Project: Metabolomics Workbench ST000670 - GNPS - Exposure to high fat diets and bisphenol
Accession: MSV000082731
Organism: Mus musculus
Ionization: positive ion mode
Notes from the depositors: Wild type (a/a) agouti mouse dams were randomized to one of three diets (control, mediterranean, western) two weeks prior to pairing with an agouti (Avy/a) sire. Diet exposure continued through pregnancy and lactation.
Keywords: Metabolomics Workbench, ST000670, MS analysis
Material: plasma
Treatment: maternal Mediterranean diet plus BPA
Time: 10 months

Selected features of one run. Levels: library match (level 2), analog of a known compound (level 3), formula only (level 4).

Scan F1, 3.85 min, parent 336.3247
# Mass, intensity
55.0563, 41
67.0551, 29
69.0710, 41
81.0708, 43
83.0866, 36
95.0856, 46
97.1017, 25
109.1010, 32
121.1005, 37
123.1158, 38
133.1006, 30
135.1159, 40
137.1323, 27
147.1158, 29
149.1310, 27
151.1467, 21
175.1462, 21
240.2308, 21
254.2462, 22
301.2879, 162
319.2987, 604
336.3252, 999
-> The ion is C22H42NO+. (p = 0.99).
Fragment ions: 336.3252 precursor | 319.2987 C22H39O+ (NH3 lost) | 301.2879 C22H37+ (H2O + NH3 lost) | 147.1158 C11H15+ (C11H27NO lost) | 137.1323 C10H17+ (C12H25NO lost) | 135.1159 C10H15+ | 133.1006 C10H13+ | 123.1158 C9H15+ | 121.1005 C9H13+ | 109.1010 C8H13+ | 97.1017 C7H13+ | 95.0856 C7H11+ | 83.0866 C6H11+ | 81.0708 C6H9+ | 69.0710 C5H9+ | 67.0551 C5H7+

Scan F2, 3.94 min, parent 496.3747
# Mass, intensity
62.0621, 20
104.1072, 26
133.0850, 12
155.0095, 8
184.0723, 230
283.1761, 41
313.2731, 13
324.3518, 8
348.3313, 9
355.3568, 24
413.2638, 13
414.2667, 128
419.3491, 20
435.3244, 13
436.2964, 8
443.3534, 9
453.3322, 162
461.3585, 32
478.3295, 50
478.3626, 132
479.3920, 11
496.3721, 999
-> The ion is C25H55NO6P+. (p = 0.92).
Fragment ions: 496.3721 precursor | 478.3626 C25H53NO5P+ (H2O lost) | 453.3322 C23H50O6P+ (C2H5N lost) | 435.3244 C23H48O5P+ (C2H7NO lost) | 355.3568 C23H47O2+ (C2H8NO4P lost) | 313.2731 C19H37O3+ (C6H18NO3P lost) | 184.0723 C5H15NO4P+ | 104.1072 C5H14NO+

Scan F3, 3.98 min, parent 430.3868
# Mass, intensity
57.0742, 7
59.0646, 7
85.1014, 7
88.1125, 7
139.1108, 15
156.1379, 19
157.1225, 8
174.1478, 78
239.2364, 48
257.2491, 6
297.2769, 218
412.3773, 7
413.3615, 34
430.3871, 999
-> The ion is C25H52NO4+. Class: Fatty Acyls. (p = 1.00).
Fragment ions: 430.3871 precursor | 413.3615 C25H49O4+ (NH3 lost) | 297.2769 C19H37O2+ (C6H15NO2 lost) | 239.2364 C16H31O+ (C9H21NO3 lost) | 174.1478 C9H20NO2+ | 156.1379 C9H18NO+ | 139.1108 C9H15O+

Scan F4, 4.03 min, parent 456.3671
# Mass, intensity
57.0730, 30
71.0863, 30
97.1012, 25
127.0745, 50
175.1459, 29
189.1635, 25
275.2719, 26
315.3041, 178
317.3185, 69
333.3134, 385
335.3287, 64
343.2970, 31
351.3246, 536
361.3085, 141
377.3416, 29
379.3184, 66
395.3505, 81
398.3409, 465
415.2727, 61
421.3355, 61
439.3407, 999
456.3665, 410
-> The ion is C26H50NO5+. (p = 0.99).
Fragment ions: 456.3665 precursor | 439.3407 C26H47O5+ (NH3 lost) | 395.3505 C25H47O3+ (CH3NO2 lost) | 379.3184 C24H43O3+ (C2H7NO2 lost) | 361.3085 C24H41O2+ (C2H9NO3 lost) | 351.3246 C23H43O2+ (C3H7NO3 lost) | 335.3287 C23H43O+ (C3H7NO4 lost) | 333.3134 C23H41O+ (C3H9NO4 lost) | 317.3185 C23H41+ (C3H9NO5 lost) | 315.3041 C23H39+ (C3H11NO5 lost) | 127.0745 C7H11O2+

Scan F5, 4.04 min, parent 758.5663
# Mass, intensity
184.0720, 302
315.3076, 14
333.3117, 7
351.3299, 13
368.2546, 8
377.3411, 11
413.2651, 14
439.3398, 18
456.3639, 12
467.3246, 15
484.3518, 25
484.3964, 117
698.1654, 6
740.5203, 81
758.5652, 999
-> Lipid: PC 34:2 (C42H80NO8P, [M+H]+).
Fragment ions: 758.5652 precursor | 484.3964 C28H54NO5+ | 439.3398 C26H47O5+ | 184.0720 C5H15NO4P+

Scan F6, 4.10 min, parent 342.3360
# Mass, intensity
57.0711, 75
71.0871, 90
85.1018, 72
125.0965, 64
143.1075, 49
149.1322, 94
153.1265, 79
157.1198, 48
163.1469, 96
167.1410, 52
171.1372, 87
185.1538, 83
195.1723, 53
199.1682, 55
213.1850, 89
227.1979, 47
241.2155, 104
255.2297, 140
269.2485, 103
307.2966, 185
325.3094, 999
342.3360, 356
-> The ion is C21H44NO2+. (p = 0.99).
Structure candidates for C21H40O2 [M+NH4]+, most likely first: 10-[(1R,2S)-2-octylcyclopropyl]decanoic acid, CCCCCCCCC1CC1CCCCCCCCCC(=O)O (0.10) | something else (0.90)
Fragment ions: 342.3360 precursor | 325.3094 C21H41O2+ (NH3 lost) | 269.2485 C17H33O2+ (C4H11N lost) | 255.2297 C16H31O2+ (C5H13N lost) | 241.2155 C15H29O2+ (C6H15N lost) | 213.1850 C13H25O2+ (C8H19N lost) | 199.1682 C12H23O2+ (C9H21N lost) | 185.1538 C11H21O2+ (C10H23N lost) | 171.1372 C10H19O2+ (C11H25N lost) | 163.1469 C12H19+ (C9H25NO2 lost) | 153.1265 C10H17O+ (C11H27NO lost) | 149.1322 C11H17+ (C10H27NO2 lost) | 143.1075 C8H15O2+ (C13H29N lost) | 125.0965 C8H13O+ | 85.1018 C6H13+

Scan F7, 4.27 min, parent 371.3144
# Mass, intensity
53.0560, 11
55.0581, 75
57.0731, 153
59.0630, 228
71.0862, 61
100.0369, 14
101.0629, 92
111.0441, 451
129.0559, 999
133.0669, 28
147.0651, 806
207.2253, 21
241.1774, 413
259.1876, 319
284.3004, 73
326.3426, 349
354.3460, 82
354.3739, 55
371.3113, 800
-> No annotation.

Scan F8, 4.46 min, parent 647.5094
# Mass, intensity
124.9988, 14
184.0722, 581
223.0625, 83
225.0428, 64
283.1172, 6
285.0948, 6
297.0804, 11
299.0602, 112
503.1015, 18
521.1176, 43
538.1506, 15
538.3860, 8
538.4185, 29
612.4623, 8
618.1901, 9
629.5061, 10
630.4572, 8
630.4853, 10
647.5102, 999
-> Lipid: SM 30:1;O2 (C35H71N2O6P, [M+H]+).
Fragment ions: 647.5102 precursor | 538.4185 C28H61NO6P+ (C7H11N lost) | 184.0722 C5H15NO4P+

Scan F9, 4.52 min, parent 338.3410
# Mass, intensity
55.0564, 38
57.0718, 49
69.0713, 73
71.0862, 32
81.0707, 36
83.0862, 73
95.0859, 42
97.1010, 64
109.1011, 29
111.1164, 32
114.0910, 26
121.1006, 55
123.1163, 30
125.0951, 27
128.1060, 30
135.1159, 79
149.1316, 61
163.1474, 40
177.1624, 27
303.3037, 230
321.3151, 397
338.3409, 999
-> C22H43NO, seen as [M+H]+: FA 22:1 amide.
Fragment ions: 338.3409 precursor | 321.3151 C22H41O+ (NH3 lost) | 303.3037 C22H39+ (H2O + NH3 lost) | 177.1624 C13H21+ (C9H23NO lost) | 163.1474 C12H19+ (C10H25NO lost) | 149.1316 C11H17+ (C11H27NO lost) | 135.1159 C10H15+ | 128.1060 C7H14NO+ | 125.0951 C8H13O+ | 123.1163 C9H15+ | 121.1006 C9H13+ | 114.0910 C6H12NO+ | 111.1164 C8H15+ | 109.1011 C8H13+ | 97.1010 C7H13+ | 95.0859 C7H11+ | 83.0862 C6H11+ | 81.0707 C6H9+ | 71.0862 C5H11+

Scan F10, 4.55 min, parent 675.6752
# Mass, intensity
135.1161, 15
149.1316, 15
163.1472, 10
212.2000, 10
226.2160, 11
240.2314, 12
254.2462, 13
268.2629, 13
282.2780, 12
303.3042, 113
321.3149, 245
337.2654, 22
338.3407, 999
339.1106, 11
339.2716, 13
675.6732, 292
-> The ion is C44H87N2O2+. Class: Fatty Acyls. (p = 0.98).
Fragment ions: 675.6732 precursor | 338.3407 C22H44NO+ | 321.3149 C22H41O+ | 303.3042 C22H39+

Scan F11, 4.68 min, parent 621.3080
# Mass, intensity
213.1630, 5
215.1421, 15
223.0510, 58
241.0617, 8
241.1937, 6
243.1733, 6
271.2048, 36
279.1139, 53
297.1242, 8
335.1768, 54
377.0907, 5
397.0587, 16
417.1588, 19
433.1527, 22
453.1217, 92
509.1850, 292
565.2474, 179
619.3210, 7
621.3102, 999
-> Likely formula C33H50O7P2 ([M+H]+, ion C33H51O7P2+). Class: Benzene and substituted derivatives. (p = 0.94).
Structure candidates for C33H50O7P2 [M+H]+, most likely first: CC(C)(C)c1ccc(OP2OCC3(CO2)COP(=O)(Oc2ccc(C(C)(C)C)cc2C(C)(C)C)OC3)c(C(C)(C)C)c1 (0.30) | CC(C)(C)c1ccc(OP2(=O)OCC3(CO2)COP(=O)(c2ccc(C(C)(C)C)cc2C(C)(C)C)OC3)c(C(C)(C)C)c1 (in silico) (0.04) | something else (0.66)
Fragment ions: 621.3102 precursor | 565.2474 C29H43O7P2+ (C4H8 lost) | 509.1850 C25H35O7P2+ (C8H16 lost) | 453.1217 C21H27O7P2+ (C12H24 lost) | 433.1527 C19H31O7P2+ (C14H20 lost) | 417.1588 C19H31O6P2+ | 397.0587 C17H19O7P2+ | 279.1139 C15H20O3P+ | 271.2048 C19H27O+ | 223.0510 C11H12O3P+ | 215.1421 C15H19O+

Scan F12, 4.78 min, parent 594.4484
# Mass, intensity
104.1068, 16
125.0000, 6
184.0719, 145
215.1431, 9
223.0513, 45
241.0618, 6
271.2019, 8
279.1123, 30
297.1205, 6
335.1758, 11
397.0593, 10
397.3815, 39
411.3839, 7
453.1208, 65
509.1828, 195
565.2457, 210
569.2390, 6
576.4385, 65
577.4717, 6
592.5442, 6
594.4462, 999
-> Fragments are those of a lysophosphatidylcholine. Mass fits LPC 23:0, C31H64NO7P, as [M+H]+. The spectrum gives chain length, not branching or attachment site.
Fragment ions: 594.4462 precursor | 576.4385 C31H63NO6P+ (H2O lost) | 397.3815 C29H49+ (C2H16NO7P lost) | 279.1123 C15H20O3P+ | 223.0513 C11H12O3P+ | 215.1431 C15H19O+ | 184.0719 C5H15NO4P+ | 104.1068 C5H14NO+

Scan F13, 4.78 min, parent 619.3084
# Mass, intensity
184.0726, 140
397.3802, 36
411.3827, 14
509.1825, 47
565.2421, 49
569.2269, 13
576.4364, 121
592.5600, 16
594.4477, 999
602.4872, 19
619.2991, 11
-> No annotation.

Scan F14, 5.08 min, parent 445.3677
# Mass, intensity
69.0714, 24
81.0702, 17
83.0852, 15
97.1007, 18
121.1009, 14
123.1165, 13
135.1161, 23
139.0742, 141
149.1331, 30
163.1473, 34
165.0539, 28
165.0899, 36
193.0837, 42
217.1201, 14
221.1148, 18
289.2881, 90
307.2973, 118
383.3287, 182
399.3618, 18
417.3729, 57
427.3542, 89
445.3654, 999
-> The ion is C29H49O3+. (p = 0.98).
Fragment ions: 445.3654 precursor | 427.3542 C29H47O2+ (H2O lost) | 417.3729 C28H49O2+ (CO lost) | 399.3618 C28H47O+ (CH2O2 lost) | 383.3287 C27H43O+ (C2H6O2 lost) | 307.2973 C21H39O+ (C8H10O2 lost) | 289.2881 C21H37+ (C8H12O3 lost) | 165.0899 C10H13O2+ | 165.0539 C9H9O3+ | 163.1473 C12H19+ | 149.1331 C11H17+ | 139.0742 C8H11O2+ | 135.1161 C10H15+ | 123.1165 C9H15+ | 121.1009 C9H13+ | 97.1007 C7H13+ | 83.0852 C6H11+ | 81.0702 C6H9+

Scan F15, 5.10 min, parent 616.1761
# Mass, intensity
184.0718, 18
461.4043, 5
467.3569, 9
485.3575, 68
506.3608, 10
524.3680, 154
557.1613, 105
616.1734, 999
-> No confident match or formula.

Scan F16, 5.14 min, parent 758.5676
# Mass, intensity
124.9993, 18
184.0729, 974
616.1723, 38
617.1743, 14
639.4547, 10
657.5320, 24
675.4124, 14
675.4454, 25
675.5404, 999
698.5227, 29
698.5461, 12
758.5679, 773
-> [M+H]+ of PC 34:2, C42H80NO8P (rule-based lipid annotation). Only the total of carbons and double bonds is known.
Fragment ions: 758.5679 precursor | 184.0729 C5H15NO4P+

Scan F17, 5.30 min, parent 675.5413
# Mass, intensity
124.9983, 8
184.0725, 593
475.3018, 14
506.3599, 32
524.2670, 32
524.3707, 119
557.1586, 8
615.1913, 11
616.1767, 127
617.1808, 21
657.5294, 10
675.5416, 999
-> [M+H]+ of SM 32:1;O2, C37H75N2O6P (rule-based lipid annotation). Sum composition; the individual chains are not resolved.
Fragment ions: 675.5416 precursor | 506.3599 C26H53NO6P+ (C11H23N lost) | 184.0725 C5H15NO4P+

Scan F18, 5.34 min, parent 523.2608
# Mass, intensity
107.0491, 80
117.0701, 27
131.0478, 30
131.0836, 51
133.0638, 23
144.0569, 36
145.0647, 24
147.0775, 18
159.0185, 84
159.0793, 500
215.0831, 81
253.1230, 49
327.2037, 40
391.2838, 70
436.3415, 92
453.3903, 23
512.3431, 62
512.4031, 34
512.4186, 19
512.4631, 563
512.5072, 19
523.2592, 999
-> No confident match or formula.

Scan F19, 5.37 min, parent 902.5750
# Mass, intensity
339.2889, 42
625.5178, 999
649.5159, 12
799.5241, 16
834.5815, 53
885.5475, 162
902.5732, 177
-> [M+NH4]+ of PI 38:5, C47H81O13P (rule-based lipid annotation).
Fragment ions: 902.5732 precursor | 885.5475 C47H82O13P+ (NH3 lost) | 339.2889 C21H39O3+

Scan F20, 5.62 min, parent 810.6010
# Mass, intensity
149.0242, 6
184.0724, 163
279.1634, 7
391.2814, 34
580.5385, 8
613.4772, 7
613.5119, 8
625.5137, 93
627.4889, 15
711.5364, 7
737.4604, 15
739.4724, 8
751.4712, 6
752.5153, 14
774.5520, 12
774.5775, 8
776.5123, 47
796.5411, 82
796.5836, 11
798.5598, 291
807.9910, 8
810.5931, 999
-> [M+H]+ of PC 38:4, C46H84NO8P (rule-based lipid annotation).
Fragment ions: 810.5931 precursor | 391.2814 C24H39O4+ | 184.0724 C5H15NO4P+
